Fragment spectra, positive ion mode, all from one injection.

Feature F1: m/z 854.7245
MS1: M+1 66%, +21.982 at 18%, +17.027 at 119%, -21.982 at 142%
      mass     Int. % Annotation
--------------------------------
    95.086        100   C7H11+
    81.071         81    C6H9+
   535.473         76 C34H63O4+
   109.102         59   C8H13+
    83.086         56   C6H11+
    67.055         55    C5H7+
   121.102         48
    69.071         43    C5H9+
    97.102         38   C7H13+
    71.086         37   C5H11+
Interpretation: Ion formula probably C54H96NO6+. It comes off at 17.9 min. CE 27.5.

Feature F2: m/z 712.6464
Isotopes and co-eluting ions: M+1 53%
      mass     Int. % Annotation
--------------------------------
   439.379        100 C27H51O4+
    71.086         64   C5H11+
   411.348         52 C25H47O4+
    95.086         41   C7H11+
    57.071         41    C4H9+
   579.536         40 C37H71O4+
    99.081         31  C6H11O+
    85.102         29   C6H13+
   109.102         26   C8H13+
    81.071         25    C6H9+
Interpretation: triacylglycerol; TG 40:0; C43H82O6; [M+NH4]+. It comes off at 17.9 min. CE 27.5.

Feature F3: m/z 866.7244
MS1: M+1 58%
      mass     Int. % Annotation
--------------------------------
   521.458        100 C33H61O4+
    95.086         81   C7H11+
    81.071         64    C6H9+
   109.102         58   C8H13+
    83.086         50   C6H11+
    67.055         42    C5H7+
    71.086         40   C5H11+
   121.102         38
    69.071         36    C5H9+
    97.102         36   C7H13+
Interpretation: triacylglycerol; TG 52:7; C55H92O6; [M+NH4]+. It comes off at 17.9 min. CE 27.5.

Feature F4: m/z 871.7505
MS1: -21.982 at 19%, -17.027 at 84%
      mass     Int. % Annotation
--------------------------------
    95.086        100   C7H11+
    81.071         99    C6H9+
   615.496         77
   321.241         71 C15H33N2O5+
    67.055         70    C5H7+
   109.102         57   C8H13+
   121.102         54
    83.086         51   C6H11+
   135.117         44
    69.071         42    C5H9+
Interpretation: Ion formula C54H99N2O6+; adduct and structure open. This ion alone may not settle the call. It comes off at 17.9 min. CE 27.5.

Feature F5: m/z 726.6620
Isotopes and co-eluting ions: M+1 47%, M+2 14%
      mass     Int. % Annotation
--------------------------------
    95.086        100   C7H11+
   481.426         91 C30H57O4+
    57.071         83    C4H9+
    71.086         82   C5H11+
   467.411         81 C29H55O4+
   453.395         73 C28H53O4+
   509.458         68 C32H61O4+
   109.102         65   C8H13+
    85.102         58   C6H13+
    81.071         53    C6H9+
Interpretation: [M+NH4]+ of TG 41:0, C44H84O6 (rule-based lipid annotation). It comes off at 17.9 min. CE 27.5.

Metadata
Source: Homo sapiens
MS platform: Thermo Q Exactive Orbitrap
Sample metadata: clinical group: healthy; material: adipose tissue; extract: hexane phase (neutral lipids); chromatography: Reversed phase; Thermo Accucore C18 (150 x 2.1mm,2.6um); extraction phase: HEX; sample source: Abdominal WAT
Study: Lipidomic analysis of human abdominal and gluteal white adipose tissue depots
